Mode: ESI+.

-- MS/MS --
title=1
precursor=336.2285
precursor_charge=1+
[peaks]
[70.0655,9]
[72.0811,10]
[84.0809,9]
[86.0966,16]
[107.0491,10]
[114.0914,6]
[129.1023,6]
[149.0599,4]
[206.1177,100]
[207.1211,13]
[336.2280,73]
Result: C18H30N3O3+; most likely C18H29N3O3 as [M+H]+. No structure assigned. Estimated probability 0.77. Observed at 1.5 min.
Candidates for C18H29N3O3 [M+H]+, with the chance of each: CC(=O)NCCCCNCCCNC(=O)CCc1ccc(O)cc1 (in silico) (15%); CC(=O)NCCCNCCCCNC(=O)CCc1ccc(O)cc1 (in silico) (3%); not listed (82%)

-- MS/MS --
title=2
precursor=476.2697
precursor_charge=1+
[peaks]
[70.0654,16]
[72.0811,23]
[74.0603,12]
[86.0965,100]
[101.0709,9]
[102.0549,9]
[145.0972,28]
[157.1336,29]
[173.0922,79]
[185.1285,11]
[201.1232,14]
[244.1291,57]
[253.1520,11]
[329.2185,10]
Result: C20H38N5O8+; most likely C20H37N5O8 as [M+H]+. No structure assigned. Estimated probability 0.93. Observed at 1.0 min.

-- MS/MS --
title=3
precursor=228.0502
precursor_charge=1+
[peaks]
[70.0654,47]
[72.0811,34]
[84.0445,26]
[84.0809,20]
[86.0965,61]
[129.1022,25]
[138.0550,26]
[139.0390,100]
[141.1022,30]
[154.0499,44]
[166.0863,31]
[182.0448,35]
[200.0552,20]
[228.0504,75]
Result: The ion is C9H10NO6+. Estimated probability 0.92. Observed at 0.6 min.

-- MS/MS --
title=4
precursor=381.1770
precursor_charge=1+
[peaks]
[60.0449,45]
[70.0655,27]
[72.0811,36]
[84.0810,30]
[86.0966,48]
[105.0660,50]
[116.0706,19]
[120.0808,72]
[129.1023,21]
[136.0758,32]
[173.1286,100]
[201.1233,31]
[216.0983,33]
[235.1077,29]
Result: C17H25N4O6+; most likely C17H24N4O6 as [M+H]+. No structure assigned. Class: Polypeptides. Estimated probability 0.98. Observed at 1.1 min.
Candidates for C17H24N4O6 [M+H]+, with the chance of each: Ser-Gln-Phe, NC(=O)CCC(NC(=O)C(N)CO)C(=O)NC(Cc1ccccc1)C(=O)O (45%); not listed (55%)

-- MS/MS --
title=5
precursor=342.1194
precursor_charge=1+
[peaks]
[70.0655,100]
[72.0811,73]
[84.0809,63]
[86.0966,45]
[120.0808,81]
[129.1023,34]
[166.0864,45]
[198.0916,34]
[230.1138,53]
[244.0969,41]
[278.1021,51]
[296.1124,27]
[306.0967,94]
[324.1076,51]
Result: C15H20NO8+; most likely C15H19NO8 as [M+H]+. No structure assigned. Estimated probability 0.95. Observed at 0.6 min.
Candidates for C15H19NO8 [M+H]+, with the chance of each: O=C(O)C(Cc1ccccc1)NC(=O)C1OC(O)C(O)C(O)C1O (in silico) (15%); O=CC(O)C(O)C(O)C(O)C(=O)NC(Cc1ccccc1)C(=O)O (in silico) (3%); not listed (82%)

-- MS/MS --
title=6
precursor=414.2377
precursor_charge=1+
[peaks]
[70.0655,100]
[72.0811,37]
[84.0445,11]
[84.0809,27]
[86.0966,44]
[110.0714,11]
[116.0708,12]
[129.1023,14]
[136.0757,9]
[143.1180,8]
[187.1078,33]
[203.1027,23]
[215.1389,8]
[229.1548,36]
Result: C18H32N5O6+; most likely C18H31N5O6 as [M+H]+. No structure assigned. Estimated probability 0.96. Observed at 1.5 min.

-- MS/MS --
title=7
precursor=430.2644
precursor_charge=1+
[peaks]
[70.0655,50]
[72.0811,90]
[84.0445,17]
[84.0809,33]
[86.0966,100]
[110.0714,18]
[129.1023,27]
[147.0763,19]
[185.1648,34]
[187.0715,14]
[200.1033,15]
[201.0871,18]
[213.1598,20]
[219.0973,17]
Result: C19H36N5O6+; most likely C19H35N5O6 as [M+H]+. No structure assigned. Estimated probability 0.92. Observed at 1.3 min.

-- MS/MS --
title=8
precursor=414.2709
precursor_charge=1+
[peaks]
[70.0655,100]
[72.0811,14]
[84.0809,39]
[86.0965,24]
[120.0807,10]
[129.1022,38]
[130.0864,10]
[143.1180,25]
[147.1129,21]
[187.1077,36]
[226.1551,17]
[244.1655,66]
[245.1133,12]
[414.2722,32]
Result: C19H36N5O5+; most likely C19H35N5O5 as [M+H]+. No structure assigned. Class: Polypeptides. Estimated probability 0.95. Observed at 0.6 min.
Candidates for C19H35N5O5 [M+H]+, with the chance of each: CC(C)CC(N)C(=O)NCC(=O)N1CCCC1C(=O)NC(CCCCN)C(=O)O (in silico) (13%); CCC(C)C(N)C(=O)NCC(=O)N1CCCC1C(=O)NC(CCCCN)C(=O)O (in silico) (6%); not listed (81%)

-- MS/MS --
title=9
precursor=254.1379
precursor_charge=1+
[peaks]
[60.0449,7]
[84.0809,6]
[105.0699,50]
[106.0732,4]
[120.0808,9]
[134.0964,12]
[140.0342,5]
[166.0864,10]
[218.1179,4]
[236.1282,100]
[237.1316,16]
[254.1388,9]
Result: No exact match. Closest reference: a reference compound, OCC(O)C(O)C(O)CNCCc1ccccc1 ([M+H]+ 256.1543), shifted by -2.0157 (-H2). 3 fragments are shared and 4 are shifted. Likely C13H19NO4, observed as [M+H]+. The formula is firmer than the structure. Observed at 1.0 min.

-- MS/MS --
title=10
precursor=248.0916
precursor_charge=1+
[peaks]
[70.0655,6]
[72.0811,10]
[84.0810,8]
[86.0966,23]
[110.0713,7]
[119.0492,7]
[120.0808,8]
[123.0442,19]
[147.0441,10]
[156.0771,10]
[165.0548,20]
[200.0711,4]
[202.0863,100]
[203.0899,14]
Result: C13H14NO4+; most likely C13H13NO4 as [M+H]+. No structure assigned. Estimated probability 0.85. Observed at 1.5 min.
Candidates for C13H13NO4 [M+H]+, with the chance of each: 2-(but-2-ynoylamino)-3-(4-hydroxyphenyl)propanoic acid, CC#CC(=O)NC(Cc1ccc(O)cc1)C(=O)O (40%); not listed (60%)

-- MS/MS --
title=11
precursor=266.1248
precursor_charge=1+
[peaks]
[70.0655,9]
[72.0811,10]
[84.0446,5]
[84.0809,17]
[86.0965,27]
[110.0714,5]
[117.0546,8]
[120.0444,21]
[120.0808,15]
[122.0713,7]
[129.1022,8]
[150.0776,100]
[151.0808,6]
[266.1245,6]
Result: C11H16N5O3+; most likely C11H15N5O3 as [M+H]+. No structure assigned. Estimated probability 0.95. Observed at 0.6 min.

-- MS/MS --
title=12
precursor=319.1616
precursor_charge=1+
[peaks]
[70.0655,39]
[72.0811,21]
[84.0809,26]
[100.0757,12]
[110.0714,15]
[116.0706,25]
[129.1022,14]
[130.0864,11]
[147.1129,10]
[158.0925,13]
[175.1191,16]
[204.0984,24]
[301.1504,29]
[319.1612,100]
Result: C12H23N4O6+; most likely C12H22N4O6 as [M+H]+. No structure assigned. Estimated probability 0.73. Observed at 0.3 min.

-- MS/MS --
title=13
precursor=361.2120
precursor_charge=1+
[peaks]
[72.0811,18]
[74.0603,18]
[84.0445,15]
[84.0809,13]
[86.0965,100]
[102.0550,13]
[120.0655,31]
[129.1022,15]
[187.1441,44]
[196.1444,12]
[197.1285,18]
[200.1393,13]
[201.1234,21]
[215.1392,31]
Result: Level 4: C20H28N2O4 | [M+H]+. Observed at 0.5 min.

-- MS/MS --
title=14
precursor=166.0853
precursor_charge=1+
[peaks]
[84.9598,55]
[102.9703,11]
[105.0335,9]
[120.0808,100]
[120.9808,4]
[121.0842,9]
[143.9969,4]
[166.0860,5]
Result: The ion is C9H12NO2+. Possibly formed in the source. Estimated probability 1.00. Observed at 1.0 min.

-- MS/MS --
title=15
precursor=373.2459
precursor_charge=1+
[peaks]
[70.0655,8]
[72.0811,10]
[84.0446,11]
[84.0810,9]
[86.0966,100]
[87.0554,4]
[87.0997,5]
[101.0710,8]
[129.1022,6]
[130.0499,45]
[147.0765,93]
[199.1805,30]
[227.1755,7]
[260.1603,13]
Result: C17H33N4O5+; most likely C17H32N4O5 as [M+H]+. No structure assigned. Estimated probability 0.96. Observed at 1.0 min.

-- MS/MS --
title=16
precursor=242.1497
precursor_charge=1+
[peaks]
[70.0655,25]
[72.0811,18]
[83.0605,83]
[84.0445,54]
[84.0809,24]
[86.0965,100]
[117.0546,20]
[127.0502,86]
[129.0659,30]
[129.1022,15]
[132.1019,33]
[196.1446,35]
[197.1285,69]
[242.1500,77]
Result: The ion is C11H20N3O3+. Estimated probability 0.92. Observed at 0.6 min.
Candidates, with the chance of each: CCC(C)C(NC(=O)C1CCC(N)=N1)C(=O)O as [M+H]+ (in silico) (15%); Gln-Ile, CCC(C)C(NC(=O)C(N)CCC(N)=O)C(=O)O as [M+H-H2O]+ (8%); CC(C)CC1NC(=O)C(CCC(N)=O)NC1=O as [M+H]+ (5%); not listed (72%)

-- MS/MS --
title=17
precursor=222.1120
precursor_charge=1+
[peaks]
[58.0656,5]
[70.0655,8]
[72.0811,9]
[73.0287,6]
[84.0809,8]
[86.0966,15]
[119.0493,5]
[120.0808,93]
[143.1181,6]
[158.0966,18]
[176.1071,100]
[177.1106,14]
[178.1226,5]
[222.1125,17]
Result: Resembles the [M+H]+ spectrum of a known compound (C=CC(=O)NC(Cc1ccccc1)C(=O)O, m/z 220.0968); the precursor differs by +H2. (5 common, 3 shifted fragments) Ion C12H16NO3+, neutral C12H15NO3. The formula is firmer than the structure. Observed at 0.8 min.

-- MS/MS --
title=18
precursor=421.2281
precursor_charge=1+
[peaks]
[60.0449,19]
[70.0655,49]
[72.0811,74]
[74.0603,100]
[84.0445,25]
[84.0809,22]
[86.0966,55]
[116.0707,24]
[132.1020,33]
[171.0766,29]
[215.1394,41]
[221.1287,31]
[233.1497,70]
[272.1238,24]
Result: C17H33N4O8+; most likely C17H32N4O8 as [M+H]+. No structure assigned. Estimated probability 0.96. Observed at 1.3 min.

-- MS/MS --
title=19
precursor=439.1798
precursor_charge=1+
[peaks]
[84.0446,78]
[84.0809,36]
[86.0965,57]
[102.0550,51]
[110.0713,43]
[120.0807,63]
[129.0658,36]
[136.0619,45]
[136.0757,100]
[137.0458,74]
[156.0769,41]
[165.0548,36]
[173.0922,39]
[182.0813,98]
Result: C19H27N4O8+; most likely C19H26N4O8 as [M+H]+. No structure assigned. Estimated probability 0.99. Observed at 0.6 min.

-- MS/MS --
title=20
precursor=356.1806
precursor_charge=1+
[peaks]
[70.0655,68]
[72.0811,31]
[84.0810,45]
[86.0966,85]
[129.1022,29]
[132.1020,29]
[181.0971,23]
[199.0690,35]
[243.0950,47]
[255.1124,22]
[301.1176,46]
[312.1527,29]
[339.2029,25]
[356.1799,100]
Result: C14H27N3NaO6+; most likely C14H27N3O6 as [M+Na]+. No structure assigned. Estimated probability 0.92. Observed at 1.2 min.

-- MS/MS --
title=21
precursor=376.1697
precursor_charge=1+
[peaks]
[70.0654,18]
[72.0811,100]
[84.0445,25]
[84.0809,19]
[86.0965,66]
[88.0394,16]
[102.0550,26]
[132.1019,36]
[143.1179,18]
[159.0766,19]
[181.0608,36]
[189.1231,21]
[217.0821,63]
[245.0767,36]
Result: C15H26N3O8+; most likely C15H25N3O8 as [M+H]+. No structure assigned. Estimated probability 0.92. Observed at 1.2 min.

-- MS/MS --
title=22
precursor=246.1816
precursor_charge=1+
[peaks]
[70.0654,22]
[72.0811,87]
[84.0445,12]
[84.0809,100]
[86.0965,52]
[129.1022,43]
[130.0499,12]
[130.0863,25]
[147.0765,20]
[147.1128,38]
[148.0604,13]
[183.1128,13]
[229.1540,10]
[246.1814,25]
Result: C11H24N3O3+; most likely C11H23N3O3 as [M+H]+. No structure assigned. Class: Carboxylic acids and derivatives. Estimated probability 0.94. Observed at 0.3 min.
Candidates for C11H23N3O3 [M+H]+, with the chance of each: Valyllysine, CC(C)C(N)C(=O)NC(CCCCN)C(=O)O (39%); Lysylvaline, CC(C)C(NC(=O)C(N)CCCCN)C(=O)O (5%); not listed (56%)

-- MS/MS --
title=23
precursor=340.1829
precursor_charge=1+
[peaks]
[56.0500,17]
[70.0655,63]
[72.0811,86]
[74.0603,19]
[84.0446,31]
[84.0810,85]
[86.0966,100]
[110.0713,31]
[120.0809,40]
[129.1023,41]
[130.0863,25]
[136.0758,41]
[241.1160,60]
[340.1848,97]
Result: C14H27N3NaO5+; most likely C14H27N3O5 as [M+Na]+. No structure assigned. Estimated probability 0.91. Observed at 1.5 min.

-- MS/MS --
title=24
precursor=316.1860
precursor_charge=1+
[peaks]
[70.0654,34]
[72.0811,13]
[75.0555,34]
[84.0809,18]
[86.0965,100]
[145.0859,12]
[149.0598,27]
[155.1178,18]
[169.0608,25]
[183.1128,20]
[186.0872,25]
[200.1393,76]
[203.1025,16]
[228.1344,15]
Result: C14H26N3O5+; most likely C14H25N3O5 as [M+H]+. No structure assigned. Estimated probability 0.94. Observed at 0.6 min.

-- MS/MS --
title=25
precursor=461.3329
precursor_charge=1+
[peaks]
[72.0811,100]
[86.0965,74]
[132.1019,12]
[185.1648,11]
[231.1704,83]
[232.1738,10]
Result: The ion is C22H45N4O6+. Estimated probability 0.98. Observed at 0.9 min.

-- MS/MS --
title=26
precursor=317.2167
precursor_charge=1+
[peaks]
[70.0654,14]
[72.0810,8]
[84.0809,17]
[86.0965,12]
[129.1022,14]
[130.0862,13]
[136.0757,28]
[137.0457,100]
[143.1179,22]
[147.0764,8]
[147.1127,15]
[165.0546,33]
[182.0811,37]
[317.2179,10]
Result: C14H29N4O4+; most likely C14H28N4O4 as [M+H]+. No structure assigned. Estimated probability 1.00. Observed at 0.4 min.
Candidates for C14H28N4O4 [M+H]+, with the chance of each: glycylisoleucyllysine, CCC(C)C(NC(=O)CN)C(=O)NC(CCCCN)C(=O)O (6%); leucylglycyllysine, CC(C)CC(N)C(=O)NCC(=O)NC(CCCCN)C(=O)O (3%); isoleucylglycyllysine, CCC(C)C(N)C(=O)NCC(=O)NC(CCCCN)C(=O)O (3%); not listed (88%)

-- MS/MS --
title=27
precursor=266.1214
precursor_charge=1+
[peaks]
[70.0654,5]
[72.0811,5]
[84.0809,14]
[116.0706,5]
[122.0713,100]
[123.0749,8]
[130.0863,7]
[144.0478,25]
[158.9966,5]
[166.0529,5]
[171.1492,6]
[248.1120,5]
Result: No confident match or formula. Observed at 0.3 min.

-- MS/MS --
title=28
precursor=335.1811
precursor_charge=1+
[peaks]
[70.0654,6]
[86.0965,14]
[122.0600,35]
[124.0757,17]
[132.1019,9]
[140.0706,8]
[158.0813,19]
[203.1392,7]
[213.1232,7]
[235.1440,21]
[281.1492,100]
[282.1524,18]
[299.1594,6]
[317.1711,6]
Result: C14H27N2O7+; most likely C14H26N2O7 as [M+H]+. No structure assigned. Estimated probability 0.72. Observed at 0.9 min.

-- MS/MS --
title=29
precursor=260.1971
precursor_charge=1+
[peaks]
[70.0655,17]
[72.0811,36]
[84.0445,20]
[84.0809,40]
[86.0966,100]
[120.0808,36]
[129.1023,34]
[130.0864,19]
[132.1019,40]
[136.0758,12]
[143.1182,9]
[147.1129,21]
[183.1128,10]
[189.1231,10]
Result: C12H26N3O3+; most likely C12H25N3O3 as [M+H]+. No structure assigned. Estimated probability 0.91. Observed at 1.1 min.

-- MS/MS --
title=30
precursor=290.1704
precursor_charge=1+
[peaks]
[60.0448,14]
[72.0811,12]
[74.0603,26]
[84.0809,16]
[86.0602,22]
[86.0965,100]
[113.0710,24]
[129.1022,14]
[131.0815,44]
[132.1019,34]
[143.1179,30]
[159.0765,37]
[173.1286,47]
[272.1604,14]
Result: Level 3: related to the [M+H]+ ion of Ser-Ile, CCC(C)C(NC(=O)C(N)CO)C(=O)O, with +C3H5NO (+71.0371 Da). 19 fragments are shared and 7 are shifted. Formula C12H23N3O5, [M+H]+. The scaffold is a hypothesis. Observed at 0.7 min.

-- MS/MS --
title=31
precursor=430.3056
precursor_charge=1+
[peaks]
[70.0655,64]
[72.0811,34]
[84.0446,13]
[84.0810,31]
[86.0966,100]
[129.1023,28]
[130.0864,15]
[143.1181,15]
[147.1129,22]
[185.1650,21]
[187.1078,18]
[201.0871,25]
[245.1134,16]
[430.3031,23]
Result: C20H40N5O5+; most likely C20H39N5O5 as [M+H]+. No structure assigned. Estimated probability 0.95. Observed at 1.4 min.

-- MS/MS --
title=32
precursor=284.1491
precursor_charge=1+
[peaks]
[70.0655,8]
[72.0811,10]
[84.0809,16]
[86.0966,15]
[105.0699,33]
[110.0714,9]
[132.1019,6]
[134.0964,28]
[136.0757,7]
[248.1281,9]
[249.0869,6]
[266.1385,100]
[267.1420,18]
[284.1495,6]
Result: C14H22NO5+; most likely C14H21NO5 as [M+H]+. No structure assigned. Estimated probability 0.98. Observed at 0.7 min.

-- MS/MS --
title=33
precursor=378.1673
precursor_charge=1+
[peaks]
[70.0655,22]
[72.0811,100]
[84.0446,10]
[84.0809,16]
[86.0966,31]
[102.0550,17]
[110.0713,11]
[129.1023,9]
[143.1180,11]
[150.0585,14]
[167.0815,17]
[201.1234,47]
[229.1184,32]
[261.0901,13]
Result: C15H28N3O6S+; most likely C15H27N3O6S as [M+H]+. No structure assigned. Class: Polypeptides. Estimated probability 0.98. Observed at 1.4 min.
Candidates for C15H27N3O6S [M+H]+, with the chance of each: Val-Glu-Met, CSCCC(NC(=O)C(CCC(=O)O)NC(=O)C(N)C(C)C)C(=O)O (50%); not listed (50%)

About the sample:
Species: Mus musculus
Acquired on: Q Exactive
Material: feces
Method: C18 UHPLC, Q Exactive, positive mode
Strain: C57BL/6N
Data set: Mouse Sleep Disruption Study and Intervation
